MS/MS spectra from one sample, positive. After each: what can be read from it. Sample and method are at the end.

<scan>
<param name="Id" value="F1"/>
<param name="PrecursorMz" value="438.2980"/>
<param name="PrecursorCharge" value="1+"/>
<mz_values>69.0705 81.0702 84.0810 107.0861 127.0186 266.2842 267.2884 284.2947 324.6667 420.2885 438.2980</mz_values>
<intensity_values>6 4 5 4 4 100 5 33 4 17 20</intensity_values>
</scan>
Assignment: Level 3: C21H44NO6P | [M+H]+ | LPE O-16:1 or isomer. Double-bond position and branching are not determined. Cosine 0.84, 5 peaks. Retention 6.4 min.
Peak assignments: 81.0702: C6H9+; 84.0810: C5H10N+; 266.2842: C18H36N+ loss of C3H9O6P; 284.2947: C18H38NO+ loss of C3H7O5P; 420.2885: C21H43NO5P+ loss of H2O; 438.2980: C21H45NO6P+ precursor

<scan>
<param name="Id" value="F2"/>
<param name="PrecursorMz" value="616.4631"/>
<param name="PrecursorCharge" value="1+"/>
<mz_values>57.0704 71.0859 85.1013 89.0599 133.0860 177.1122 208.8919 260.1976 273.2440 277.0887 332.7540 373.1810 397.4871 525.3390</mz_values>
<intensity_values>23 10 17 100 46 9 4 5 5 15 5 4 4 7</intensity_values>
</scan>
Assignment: Ion C30H66NO11+, likely [M+NH4]+ of C30H62O11; structure open. (p = 0.95). Retention 6.3 min.
Peak assignments: 57.0704: C4H9+; 71.0859: C5H11+; 85.1013: C6H13+; 89.0599: C4H9O2+; 133.0860: C6H13O3+; 177.1122: C8H17O4+; 273.2440: C16H33O3+
Structure candidates for C30H62O11 [M+NH4]+, most likely first: CCCCCCCCCCOCCOCCOCCOCCOCCOCCOCCOCCOCCOCCO, p=0.48; CC(C)CCCCCCCOCCOCCOCCOCCOCCOCCOCCOCCOCCOCCO (in silico), p=0.03; not listed, p=0.49

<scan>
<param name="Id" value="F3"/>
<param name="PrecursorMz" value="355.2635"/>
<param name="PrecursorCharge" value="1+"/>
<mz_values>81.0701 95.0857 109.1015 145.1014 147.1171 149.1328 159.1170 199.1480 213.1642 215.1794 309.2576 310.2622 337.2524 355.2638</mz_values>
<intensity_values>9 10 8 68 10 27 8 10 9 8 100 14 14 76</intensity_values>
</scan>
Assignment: Ion formula C24H35O2+; adduct and structure open. Class: Steroids and steroid derivatives. (p = 1.00). Retention 6.4 min.
Peak assignments: 81.0701: C6H9+; 95.0857: C7H11+; 109.1015: C8H13+; 145.1014: C11H13+; 147.1171: C11H15+; 149.1328: C11H17+; 159.1170: C12H15+ loss of C12H20O2; 199.1480: C15H19+ loss of C9H16O2; 213.1642: C16H21+ loss of C8H14O2; 215.1794: C16H23+ loss of C8H12O2; 309.2576: C23H33+ loss of CH2O2; 337.2524: C24H33O+ loss of H2O; 355.2638: C24H35O2+ precursor

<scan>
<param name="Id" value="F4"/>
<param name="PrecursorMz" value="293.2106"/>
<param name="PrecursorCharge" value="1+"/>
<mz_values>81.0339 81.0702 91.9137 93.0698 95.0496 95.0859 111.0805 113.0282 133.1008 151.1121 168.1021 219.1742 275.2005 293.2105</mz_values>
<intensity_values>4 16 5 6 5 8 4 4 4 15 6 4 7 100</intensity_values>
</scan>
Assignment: Ion formula C18H29O3+; adduct and structure open. (p = 0.93). Retention 6.1 min.
Peak assignments: 81.0339: C5H5O+; 81.0702: C6H9+; 93.0698: C7H9+; 95.0496: C6H7O+ loss of C12H22O2; 95.0859: C7H11+ loss of C11H18O3; 111.0805: C7H11O+ loss of C11H18O2; 133.1008: C10H13+ loss of C8H16O3; 151.1121: C10H15O+ loss of C8H14O2; 219.1742: C15H23O+ loss of C3H6O2; 275.2005: C18H27O2+ loss of H2O; 293.2105: C18H29O3+ precursor

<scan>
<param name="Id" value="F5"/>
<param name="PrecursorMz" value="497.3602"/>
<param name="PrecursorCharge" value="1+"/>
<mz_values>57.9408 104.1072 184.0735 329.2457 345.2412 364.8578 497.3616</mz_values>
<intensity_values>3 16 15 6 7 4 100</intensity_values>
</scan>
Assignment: Unknown. Retention 6.2 min.

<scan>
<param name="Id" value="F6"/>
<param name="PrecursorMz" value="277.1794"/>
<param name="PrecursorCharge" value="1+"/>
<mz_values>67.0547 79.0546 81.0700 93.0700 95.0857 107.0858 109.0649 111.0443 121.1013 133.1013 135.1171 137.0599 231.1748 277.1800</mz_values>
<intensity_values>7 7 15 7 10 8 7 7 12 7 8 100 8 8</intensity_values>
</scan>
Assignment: Ion formula C17H25O3+; adduct and structure open. (p = 1.00). Retention 5.8 min.
Peak assignments: 67.0547: C5H7+; 79.0546: C6H7+ loss of C11H18O3; 81.0700: C6H9+ loss of C11H16O3; 93.0700: C7H9+ loss of C10H16O3; 95.0857: C7H11+ loss of C10H14O3; 107.0858: C8H11+ loss of C9H14O3; 109.0649: C7H9O+ loss of C10H16O2; 111.0443: C6H7O2+ loss of C11H18O; 121.1013: C9H13+ loss of C8H12O3; 133.1013: C10H13+ loss of C7H12O3; 135.1171: C10H15+ loss of C7H10O3; 137.0599: C8H9O2+ loss of C9H16O; 231.1748: C16H23O+ loss of CH2O2; 277.1800: C17H25O3+ precursor

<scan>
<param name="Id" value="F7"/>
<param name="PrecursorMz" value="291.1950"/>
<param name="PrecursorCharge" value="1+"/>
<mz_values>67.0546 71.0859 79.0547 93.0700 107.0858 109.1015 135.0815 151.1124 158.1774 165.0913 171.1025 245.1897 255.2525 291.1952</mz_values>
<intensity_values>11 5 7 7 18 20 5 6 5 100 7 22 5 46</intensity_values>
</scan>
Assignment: Ion formula C18H27O3+; adduct and structure open. (p = 0.99). Retention 6.2 min.
Peak assignments: 67.0546: C5H7+; 71.0859: C5H11+; 79.0547: C6H7+; 93.0700: C7H9+ loss of C11H18O3; 107.0858: C8H11+ loss of C10H16O3; 109.1015: C8H13+ loss of C10H14O3; 135.0815: C9H11O+ loss of C9H16O2; 151.1124: C10H15O+ loss of C8H12O2; 165.0913: C10H13O2+ loss of C8H14O; 171.1025: C9H15O3+ loss of C9H12; 245.1897: C17H25O+ loss of CH2O2; 291.1952: C18H27O3+ precursor

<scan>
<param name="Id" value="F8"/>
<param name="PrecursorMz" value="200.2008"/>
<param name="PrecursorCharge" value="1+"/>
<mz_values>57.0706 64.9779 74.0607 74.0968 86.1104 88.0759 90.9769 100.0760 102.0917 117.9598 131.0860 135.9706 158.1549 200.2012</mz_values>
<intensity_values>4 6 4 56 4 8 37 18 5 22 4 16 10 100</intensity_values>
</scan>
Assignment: Ion C12H26NO+, likely [M+H]+ of C12H25NO; structure open. (p = 0.96). Retention 6.0 min.
Peak assignments: 57.0706: C4H9+ loss of C8H17NO; 74.0607: C3H8NO+ loss of C9H18; 74.0968: C4H12N+ loss of C8H14O; 88.0759: C4H10NO+ loss of C8H16; 100.0760: C5H10NO+ loss of C7H16; 102.0917: C5H12NO+ loss of C7H14; 158.1549: C9H20NO+ loss of C3H6; 200.2012: C12H26NO+ precursor
Structure candidates for C12H25NO [M+H]+, most likely first: N,N-diethyloctanamide, CCCCCCCC(=O)N(CC)CC, p=0.34; N-methyl-N-propyloctanamide, CCCCCCCC(=O)N(C)CCC, p=0.08; Dodecanamide, CCCCCCCCCCCC(N)=O, p=0.03; not listed, p=0.55

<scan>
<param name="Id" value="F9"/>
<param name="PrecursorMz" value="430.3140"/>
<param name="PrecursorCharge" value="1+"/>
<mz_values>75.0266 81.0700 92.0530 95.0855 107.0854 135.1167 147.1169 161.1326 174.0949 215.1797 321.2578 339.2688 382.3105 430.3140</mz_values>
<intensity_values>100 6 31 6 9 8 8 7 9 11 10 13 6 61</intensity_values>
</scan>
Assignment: Best ion formula, uncertain: C27H44NOS+. (p = 0.81). Retention 6.0 min.
Peak assignments: 75.0266: C3H7S+; 81.0700: C6H9+; 92.0530: C3H10NS+; 95.0855: C7H11+; 107.0854: C8H11+; 135.1167: C10H15+; 147.1169: C11H15+; 161.1326: C12H17+; 174.0949: C8H16NOS+; 215.1797: C16H23+; 321.2578: C24H33+ loss of C3H11NOS; 339.2688: C24H35O+ loss of C3H9NS; 382.3105: C26H40NO+ loss of CH4S; 430.3140: C27H44NOS+ precursor

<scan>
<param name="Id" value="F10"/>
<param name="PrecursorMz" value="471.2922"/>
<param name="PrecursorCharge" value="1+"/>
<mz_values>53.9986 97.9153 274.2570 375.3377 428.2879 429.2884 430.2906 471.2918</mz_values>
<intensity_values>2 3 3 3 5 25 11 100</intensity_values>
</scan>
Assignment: No confident match or formula. Retention 6.4 min.

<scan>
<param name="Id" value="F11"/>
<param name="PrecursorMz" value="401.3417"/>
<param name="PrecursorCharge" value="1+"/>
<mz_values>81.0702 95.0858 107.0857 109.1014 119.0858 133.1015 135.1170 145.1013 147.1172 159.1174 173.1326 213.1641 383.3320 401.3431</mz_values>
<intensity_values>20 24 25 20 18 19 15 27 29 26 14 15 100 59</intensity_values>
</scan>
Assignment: Ion formula C27H45O2+; adduct and structure open. (p = 1.00). Retention 6.0 min.
Peak assignments: 81.0702: C6H9+; 95.0858: C7H11+; 107.0857: C8H11+; 109.1014: C8H13+; 119.0858: C9H11+; 133.1015: C10H13+; 135.1170: C10H15+; 145.1013: C11H13+; 147.1172: C11H15+; 159.1174: C12H15+; 173.1326: C13H17+; 213.1641: C16H21+ loss of C11H24O2; 383.3320: C27H43O+ loss of H2O; 401.3431: C27H45O2+ precursor

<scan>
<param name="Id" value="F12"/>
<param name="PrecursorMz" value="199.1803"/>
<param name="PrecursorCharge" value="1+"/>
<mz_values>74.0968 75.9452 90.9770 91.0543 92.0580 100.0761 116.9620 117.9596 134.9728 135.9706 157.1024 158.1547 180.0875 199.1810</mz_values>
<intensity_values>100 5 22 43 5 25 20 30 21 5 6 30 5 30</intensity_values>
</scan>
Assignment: Ion formula C11H23N2O+; adduct and structure open. (p = 0.96). Retention 5.9 min.
Peak assignments: 74.0968: C4H12N+ loss of C7H11NO; 91.0543: C7H7+ loss of C4H16N2O; 100.0761: C5H10NO+ loss of C6H13N; 158.1547: C9H20NO+ loss of C2H3N; 199.1810: C11H23N2O+ precursor

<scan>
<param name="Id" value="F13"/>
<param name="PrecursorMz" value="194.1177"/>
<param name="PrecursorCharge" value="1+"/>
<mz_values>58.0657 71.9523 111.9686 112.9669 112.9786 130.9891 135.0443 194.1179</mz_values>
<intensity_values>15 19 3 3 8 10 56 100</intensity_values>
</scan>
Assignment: Ion formula C11H16NO2+; adduct and structure open. Possibly formed in the source. (p = 1.00). Retention 6.3 min.
Peak assignments: 58.0657: C3H8N+ loss of C8H8O2; 135.0443: C8H7O2+ loss of C3H9N; 194.1179: C11H16NO2+ precursor

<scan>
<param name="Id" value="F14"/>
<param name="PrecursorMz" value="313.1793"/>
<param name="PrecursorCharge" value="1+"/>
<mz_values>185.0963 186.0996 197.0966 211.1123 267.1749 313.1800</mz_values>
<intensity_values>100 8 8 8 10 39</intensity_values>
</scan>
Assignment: Ion formula C20H25O3+; adduct and structure open. Class: Prenol lipids. (p = 1.00). Retention 5.9 min.
Peak assignments: 185.0963: C13H13O+ loss of C7H12O2; 197.0966: C14H13O+ loss of C6H12O2; 211.1123: C15H15O+ loss of C5H10O2; 267.1749: C19H23O+ loss of CH2O2; 313.1800: C20H25O3+ precursor

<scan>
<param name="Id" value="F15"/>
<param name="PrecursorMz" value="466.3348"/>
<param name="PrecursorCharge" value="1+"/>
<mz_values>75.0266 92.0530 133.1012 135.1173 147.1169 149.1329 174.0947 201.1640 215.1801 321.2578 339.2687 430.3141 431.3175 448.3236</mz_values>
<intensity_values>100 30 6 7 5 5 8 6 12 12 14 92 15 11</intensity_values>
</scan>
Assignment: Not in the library, but it fragments like Met-HDCA (CSCCC(NC(=O)CCC(C)C1CCC2C3CC(O)C4CC(O)CCC4(C)C3CCC12C)C(=O)O) offset by -58.0055 = -C2H2O2. (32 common, 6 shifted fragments) Likely C27H47NO3S, observed as [M+H]+. Treat the relationship as a lead only. Retention 6.0 min.
Peak assignments: 75.0266: C3H7S+; 92.0530: C3H10NS+; 133.1012: C10H13+; 135.1173: C10H15+; 147.1169: C11H15+; 149.1329: C11H17+; 174.0947: C8H16NOS+; 201.1640: C15H21+; 215.1801: C16H23+; 321.2578: C24H33+ loss of C3H15NO3S; 339.2687: C24H35O+ loss of C3H13NO2S; 430.3141: C27H44NOS+ loss of 2 H2O; 448.3236: C27H46NO2S+ loss of H2O

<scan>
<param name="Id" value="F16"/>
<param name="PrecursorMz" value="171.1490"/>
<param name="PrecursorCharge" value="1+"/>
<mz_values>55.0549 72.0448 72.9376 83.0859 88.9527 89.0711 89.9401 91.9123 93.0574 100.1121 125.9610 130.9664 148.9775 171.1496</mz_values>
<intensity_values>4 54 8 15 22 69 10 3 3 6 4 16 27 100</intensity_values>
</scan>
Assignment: Ion formula C9H19N2O+; adduct and structure open. (p = 0.96). Retention 6.2 min.
Peak assignments: 55.0549: C4H7+ loss of C5H12N2O; 72.0448: C3H6NO+ loss of C6H13N; 83.0859: C6H11+ loss of C3H8N2O; 89.0711: C3H9N2O+ loss of C6H10; 100.1121: C6H14N+ loss of C3H5NO; 171.1496: C9H19N2O+ precursor
Structure candidates for C9H18N2O [M+H]+, most likely first: 3-Cyclohexyl-1,1-dimethylurea, CN(C)C(=O)NC1CCCCC1, p=0.37; not listed, p=0.63

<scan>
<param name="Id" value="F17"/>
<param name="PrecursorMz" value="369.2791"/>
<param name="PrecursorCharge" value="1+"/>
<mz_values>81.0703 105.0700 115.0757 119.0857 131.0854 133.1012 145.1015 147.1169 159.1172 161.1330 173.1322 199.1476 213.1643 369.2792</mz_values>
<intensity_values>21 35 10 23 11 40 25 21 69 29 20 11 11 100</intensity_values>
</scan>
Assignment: Ion formula C25H37O2+; adduct and structure open. Class: Steroids and steroid derivatives. (p = 1.00). Retention 6.3 min.
Peak assignments: 81.0703: C6H9+; 105.0700: C8H9+; 115.0757: C6H11O2+; 119.0857: C9H11+; 131.0854: C10H11+; 133.1012: C10H13+; 145.1015: C11H13+; 147.1169: C11H15+; 159.1172: C12H15+; 161.1330: C12H17+; 173.1322: C13H17+ loss of C12H20O2; 199.1476: C15H19+ loss of C10H18O2; 213.1643: C16H21+ loss of C9H16O2; 369.2792: C25H37O2+ precursor

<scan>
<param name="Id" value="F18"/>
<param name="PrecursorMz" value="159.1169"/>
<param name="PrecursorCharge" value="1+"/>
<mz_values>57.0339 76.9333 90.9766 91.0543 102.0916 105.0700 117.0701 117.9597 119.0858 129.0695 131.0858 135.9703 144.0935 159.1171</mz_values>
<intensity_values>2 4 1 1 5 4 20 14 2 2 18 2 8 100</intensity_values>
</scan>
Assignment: Ion formula C12H15+; adduct and structure open. (p = 1.00). Retention 5.8 min.
Peak assignments: 91.0543: C7H7+ loss of C5H8; 105.0700: C8H9+ loss of C4H6; 117.0701: C9H9+ loss of C3H6; 119.0858: C9H11+ loss of C3H4; 129.0695: C10H9+ loss of C2H6; 131.0858: C10H11+ loss of C2H4; 144.0935: C11H12+•; 159.1171: C12H15+ precursor

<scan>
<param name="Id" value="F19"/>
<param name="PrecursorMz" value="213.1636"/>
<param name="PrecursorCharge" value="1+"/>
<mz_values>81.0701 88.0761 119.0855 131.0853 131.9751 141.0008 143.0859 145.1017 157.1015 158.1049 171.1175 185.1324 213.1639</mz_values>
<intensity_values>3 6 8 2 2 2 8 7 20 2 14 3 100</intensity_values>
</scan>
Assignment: Ion formula C16H21+; adduct and structure open. (p = 1.00). Retention 5.8 min.
Peak assignments: 81.0701: C6H9+ loss of C10H12; 119.0855: C9H11+ loss of C7H10; 131.0853: C10H11+ loss of C6H10; 143.0859: C11H11+ loss of C5H10; 145.1017: C11H13+ loss of C5H8; 157.1015: C12H13+ loss of C4H8; 171.1175: C13H15+ loss of C3H6; 185.1324: C14H17+ loss of C2H4; 213.1639: C16H21+ precursor
Structure candidates for C16H22O [M+H-H2O]+, most likely first: 1,4a-dimethyl-2,3,4,9,10,10a-hexahydrophenanthren-1-ol, CC1(O)CCCC2(C)c3ccccc3CCC12, p=0.13; 1,1,4a-trimethyl-3,4,9,9a-tetrahydro-2H-fluoren-9-ol, CC1(C)CCCC2(C)c3ccccc3C(O)C12, p=0.07; 2,4a-dimethyl-1,3,4,9,10,10a-hexahydrophenanthren-2-ol, CC1(O)CCC2(C)c3ccccc3CCC2C1, p=0.05; not listed, p=0.75

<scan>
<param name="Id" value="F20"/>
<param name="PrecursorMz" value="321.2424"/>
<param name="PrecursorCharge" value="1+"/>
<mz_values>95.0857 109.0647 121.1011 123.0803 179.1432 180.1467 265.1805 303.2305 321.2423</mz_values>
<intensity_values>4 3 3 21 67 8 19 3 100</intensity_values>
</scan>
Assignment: Ion formula C20H33O3+; adduct and structure open. (p = 1.00). Retention 6.4 min.
Peak assignments: 95.0857: C7H11+; 109.0647: C7H9O+; 121.1011: C9H13+; 123.0803: C8H11O+ loss of C12H22O2; 179.1432: C12H19O+ loss of C8H14O2; 265.1805: C16H25O3+ loss of C4H8; 303.2305: C20H31O2+ loss of H2O; 321.2423: C20H33O3+ precursor

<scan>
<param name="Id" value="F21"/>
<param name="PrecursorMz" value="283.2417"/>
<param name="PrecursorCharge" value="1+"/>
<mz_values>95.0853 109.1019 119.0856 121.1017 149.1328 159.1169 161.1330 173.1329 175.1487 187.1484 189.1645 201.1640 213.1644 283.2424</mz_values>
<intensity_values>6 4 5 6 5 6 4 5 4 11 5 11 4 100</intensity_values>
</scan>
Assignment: Ion formula C21H31+; adduct and structure open. (p = 0.95). Retention 6.5 min.
Peak assignments: 95.0853: C7H11+ loss of C14H20; 109.1019: C8H13+ loss of C13H18; 119.0856: C9H11+ loss of C12H20; 121.1017: C9H13+ loss of C12H18; 149.1328: C11H17+ loss of C10H14; 159.1169: C12H15+ loss of C9H16; 161.1330: C12H17+ loss of C9H14; 173.1329: C13H17+ loss of C8H14; 175.1487: C13H19+ loss of C8H12; 187.1484: C14H19+ loss of C7H12; 189.1645: C14H21+ loss of C7H10; 201.1640: C15H21+ loss of C6H10; 213.1644: C16H21+ loss of C5H10; 283.2424: C21H31+ precursor
Structure candidates for C21H34O2 [M+H-2H2O]+, most likely first: C=CC1CCC2C3C(O)CC4CC(O)CCC4(C)C3CCC12C, p=0.15; C=CC1CCC2C3CCC4CC(O)CCC4(C)C3CC(O)C12C, p=0.09; not listed, p=0.76

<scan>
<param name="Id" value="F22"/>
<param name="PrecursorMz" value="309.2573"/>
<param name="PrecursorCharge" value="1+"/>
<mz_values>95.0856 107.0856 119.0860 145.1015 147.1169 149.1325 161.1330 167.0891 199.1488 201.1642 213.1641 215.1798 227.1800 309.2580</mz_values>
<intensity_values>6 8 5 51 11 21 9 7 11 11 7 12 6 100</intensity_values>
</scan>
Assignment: Ion formula C23H33+; adduct and structure open. Possibly formed in the source. (p = 0.92). Retention 6.4 min.
Peak assignments: 95.0856: C7H11+; 107.0856: C8H11+; 119.0860: C9H11+ loss of C14H22; 145.1015: C11H13+ loss of C12H20; 147.1169: C11H15+ loss of C12H18; 149.1325: C11H17+ loss of C12H16; 161.1330: C12H17+ loss of C11H16; 199.1488: C15H19+ loss of C8H14; 201.1642: C15H21+ loss of C8H12; 213.1641: C16H21+ loss of C7H12; 215.1798: C16H23+ loss of C7H10; 227.1800: C17H23+ loss of C6H10; 309.2580: C23H33+ precursor

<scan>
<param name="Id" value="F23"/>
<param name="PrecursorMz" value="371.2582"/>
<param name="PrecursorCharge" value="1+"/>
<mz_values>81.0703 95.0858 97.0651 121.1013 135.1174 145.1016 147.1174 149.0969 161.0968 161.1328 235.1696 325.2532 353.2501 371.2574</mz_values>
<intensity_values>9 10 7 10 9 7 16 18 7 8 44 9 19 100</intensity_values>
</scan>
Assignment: Ion formula C24H35O3+; adduct and structure open. (p = 1.00). Retention 6.2 min.
Peak assignments: 81.0703: C6H9+; 95.0858: C7H11+; 97.0651: C6H9O+; 121.1013: C9H13+; 135.1174: C10H15+; 145.1016: C11H13+; 147.1174: C11H15+; 149.0969: C10H13O+; 161.0968: C11H13O+; 161.1328: C12H17+; 235.1696: C15H23O2+ loss of C9H12O; 325.2532: C23H33O+ loss of CH2O2; 353.2501: C24H33O2+ loss of H2O; 371.2574: C24H35O3+ precursor

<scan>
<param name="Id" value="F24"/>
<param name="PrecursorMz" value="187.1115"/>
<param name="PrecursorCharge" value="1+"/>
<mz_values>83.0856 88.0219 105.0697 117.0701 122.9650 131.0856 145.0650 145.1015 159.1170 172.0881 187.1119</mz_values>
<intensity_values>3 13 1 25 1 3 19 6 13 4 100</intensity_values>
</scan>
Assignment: Ion formula C13H15O+; adduct and structure open. (p = 0.90). Retention 6.0 min.
Peak assignments: 83.0856: C6H11+ loss of C7H4O; 105.0697: C8H9+ loss of C5H6O; 117.0701: C9H9+ loss of C4H6O; 131.0856: C10H11+ loss of C3H4O; 145.0650: C10H9O+ loss of C3H6; 145.1015: C11H13+ loss of C2H2O; 159.1170: C12H15+ loss of CO; 172.0881: C12H12O+•; 187.1119: C13H15O+ precursor

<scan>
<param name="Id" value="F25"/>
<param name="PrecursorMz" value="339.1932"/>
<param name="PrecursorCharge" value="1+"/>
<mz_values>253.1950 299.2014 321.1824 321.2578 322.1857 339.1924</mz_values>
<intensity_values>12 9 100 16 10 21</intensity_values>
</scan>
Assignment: Ion C20H28NaO3+, likely [M+Na]+ of C20H28O3; structure open. (p = 0.90). Retention 5.9 min.
Peak assignments: 253.1950: C19H25+ loss of CH3NaO3; 299.2014: C20H27O2+ loss of HNaO; 321.1824: C20H26NaO2+ loss of H2O; 339.1924: C20H28NaO3+ precursor
Structure candidates for C20H28O3 [M+Na]+, most likely first: CC(C)(O)c1ccc2c(c1)CCC1C(C)(C(=O)O)CCCC21C, p=0.46; CC(C)c1ccc2c(c1)C(O)CC1C(C)(C(=O)O)CCCC21C, p=0.10; not listed, p=0.44

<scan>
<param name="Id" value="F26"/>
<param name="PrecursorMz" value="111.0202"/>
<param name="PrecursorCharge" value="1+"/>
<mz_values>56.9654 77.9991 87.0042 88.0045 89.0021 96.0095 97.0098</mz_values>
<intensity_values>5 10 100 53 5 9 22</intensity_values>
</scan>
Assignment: Unknown. Retention 5.8 min.

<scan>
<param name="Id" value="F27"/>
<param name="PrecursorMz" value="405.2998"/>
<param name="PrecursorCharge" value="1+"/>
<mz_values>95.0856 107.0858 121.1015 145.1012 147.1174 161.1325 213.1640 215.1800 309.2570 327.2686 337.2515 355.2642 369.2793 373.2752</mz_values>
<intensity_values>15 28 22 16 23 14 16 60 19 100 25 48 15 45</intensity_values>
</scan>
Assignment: Level 3: C25H40O4 | [M+H]+ | methyl (3alpha)-3-hydroxy-12-oxocholan-24-oate or isomer | C12CCC3C(CC(=O)C4(C)C(C(C)CCC(=O)OC)CCC34)C1(C)CCC(O)C2. Retention 6.2 min.
Peak assignments: 95.0856: C7H11+; 107.0858: C8H11+; 121.1015: C9H13+; 145.1012: C11H13+; 147.1174: C11H15+; 161.1325: C12H17+; 213.1640: C16H21+ loss of C9H20O4; 215.1800: C16H23+ loss of C9H18O4; 309.2570: C23H33+ loss of C2H8O4; 327.2686: C23H35O+ loss of C2H6O3; 337.2515: C24H33O+ loss of CH8O3; 355.2642: C24H35O2+ loss of CH6O2; 369.2793: C25H37O2+ loss of 2 H2O; 373.2752: C24H37O3+ loss of CH4O

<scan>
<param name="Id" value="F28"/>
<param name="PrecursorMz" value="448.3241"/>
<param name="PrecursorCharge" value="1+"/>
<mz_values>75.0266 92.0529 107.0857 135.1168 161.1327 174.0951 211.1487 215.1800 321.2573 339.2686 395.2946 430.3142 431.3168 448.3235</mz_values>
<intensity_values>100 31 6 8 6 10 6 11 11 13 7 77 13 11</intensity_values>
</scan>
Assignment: Level 3: related to the [M+H-H2O]+ ion of Met-CDCA, CSCCC(NC(=O)CCC(C)C1CCC2C3C(O)CC4CC(O)CCC4(C)C3CCC12C)C(=O)O, with -C2H2O2 (-58.0055 Da). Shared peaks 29, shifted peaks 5. Ion formula C27H46NO2S+. The scaffold is a hypothesis. Retention 6.0 min.
Peak assignments: 75.0266: C3H7S+; 92.0529: C3H10NS+; 107.0857: C8H11+; 135.1168: C10H15+; 161.1327: C12H17+; 174.0951: C8H16NOS+; 211.1487: C16H19+; 215.1800: C16H23+; 321.2573: C24H33+ loss of C3H13NO2S; 339.2686: C24H35O+ loss of C3H11NOS; 430.3142: C27H44NOS+ loss of H2O; 448.3235: C27H46NO2S+ precursor

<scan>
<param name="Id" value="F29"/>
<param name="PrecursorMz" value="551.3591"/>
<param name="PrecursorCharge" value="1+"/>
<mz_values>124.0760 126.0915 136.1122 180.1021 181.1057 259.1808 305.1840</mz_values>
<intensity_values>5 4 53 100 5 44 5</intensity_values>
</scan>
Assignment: Unassigned. Retention 5.8 min.

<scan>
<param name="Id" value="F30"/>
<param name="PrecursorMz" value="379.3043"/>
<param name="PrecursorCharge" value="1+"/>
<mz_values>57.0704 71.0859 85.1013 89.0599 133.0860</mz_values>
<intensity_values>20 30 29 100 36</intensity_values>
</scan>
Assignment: Ion formula C20H43O6+; adduct and structure open. (p = 1.00). Retention 6.3 min.
Peak assignments: 57.0704: C4H9+; 71.0859: C5H11+; 85.1013: C6H13+; 89.0599: C4H9O2+; 133.0860: C6H13O3+

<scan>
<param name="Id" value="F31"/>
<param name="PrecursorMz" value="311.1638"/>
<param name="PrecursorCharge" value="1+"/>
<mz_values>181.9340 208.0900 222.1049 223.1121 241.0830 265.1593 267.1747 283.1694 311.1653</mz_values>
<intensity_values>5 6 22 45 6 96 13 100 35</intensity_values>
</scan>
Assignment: Ion formula C20H23O3+; adduct and structure open. (p = 0.97). Retention 6.3 min.
Peak assignments: 222.1049: C16H14O+•; 223.1121: C16H15O+ loss of C4H8O2; 265.1593: C19H21O+ loss of CH2O2; 267.1747: C19H23O+ loss of CO2; 283.1694: C19H23O2+ loss of CO; 311.1653: C20H23O3+ precursor

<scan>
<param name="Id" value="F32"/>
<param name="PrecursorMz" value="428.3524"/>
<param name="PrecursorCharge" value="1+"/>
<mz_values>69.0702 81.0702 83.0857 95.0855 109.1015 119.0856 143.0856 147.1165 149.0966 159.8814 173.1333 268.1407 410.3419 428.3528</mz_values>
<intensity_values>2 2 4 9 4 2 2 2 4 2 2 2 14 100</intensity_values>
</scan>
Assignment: Best ion formula, uncertain: C28H46NO2+. (p = 0.90). Retention 6.5 min.
Peak assignments: 69.0702: C5H9+; 81.0702: C6H9+; 83.0857: C6H11+; 95.0855: C7H11+; 109.1015: C8H13+; 119.0856: C9H11+; 143.0856: C11H11+; 147.1165: C11H15+; 149.0966: C10H13O+; 173.1333: C13H17+; 410.3419: C28H44NO+ loss of H2O; 428.3528: C28H46NO2+ precursor
Structure candidates for C28H45NO2 [M+H]+, most likely first: C=C(CCC(C)C1CC(O)N=C2C3=C(CCC21C)C1(C)CCC(O)CC1CC3)C(C)C, p=0.18; NCCC(CCCCC=CCCC1CCCCC1)C(CCc1ccccc1)CC(=O)O, p=0.09; CCCCCCC=CCCCC1CCC(Cc2ccccc2)C(CC(=O)O)C1CCN, p=0.09; CC(C)CCCC(C)C1CCC2C3C(=O)CC4(C#N)CC(O)CCC4(C)C3CCC12C, p=0.07; C=C(CCC(C)C1CCN=C2C1(C)CCC13OC21CCC1CC(O)CCC13C)C(C)C (in silico), p=0.03; not listed, p=0.54

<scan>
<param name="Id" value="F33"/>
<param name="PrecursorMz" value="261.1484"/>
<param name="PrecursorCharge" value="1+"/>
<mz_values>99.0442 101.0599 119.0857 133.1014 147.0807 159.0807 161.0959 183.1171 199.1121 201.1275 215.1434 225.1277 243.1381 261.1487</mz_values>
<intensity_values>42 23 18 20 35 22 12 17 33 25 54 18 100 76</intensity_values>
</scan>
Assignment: Ion C16H21O3+, likely [M+H]+ of C16H20O3; structure open. (p = 0.81). Retention 5.9 min.
Peak assignments: 99.0442: C5H7O2+ loss of C11H14O; 101.0599: C5H9O2+ loss of C11H12O; 119.0857: C9H11+ loss of C7H10O3; 133.1014: C10H13+ loss of C6H8O3; 147.0807: C10H11O+ loss of C6H10O2; 159.0807: C11H11O+ loss of C5H10O2; 161.0959: C11H13O+ loss of C5H8O2; 183.1171: C14H15+ loss of C2H6O3; 199.1121: C14H15O+ loss of C2H6O2; 201.1275: C14H17O+ loss of C2H4O2; 215.1434: C15H19O+ loss of CH2O2; 225.1277: C16H17O+ loss of 2 H2O; 243.1381: C16H19O2+ loss of H2O; 261.1487: C16H21O3+ precursor
Structure candidates, most likely first: CC(O)C=CC1C=CC(=O)C1=CCCCCCC(=O)O as [M+H-H2O]+, p=0.05; CC=CCC1C=CC(=O)C1=CCC1CCCC(=O)O1 as [M+H]+, p=0.05; not listed, p=0.90

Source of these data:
Sample origin: Rattus norvegicus
Acquired on: Q Exactive
Preparation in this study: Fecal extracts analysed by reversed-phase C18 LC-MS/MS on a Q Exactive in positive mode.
Treatment: prebiotic diet
Material: feces
Setting: chronic disruption of rhythms
Data set: ONR Primary - Rat - fecal
Keywords: ONR, Stool, metabolomics, sleep, GNPS
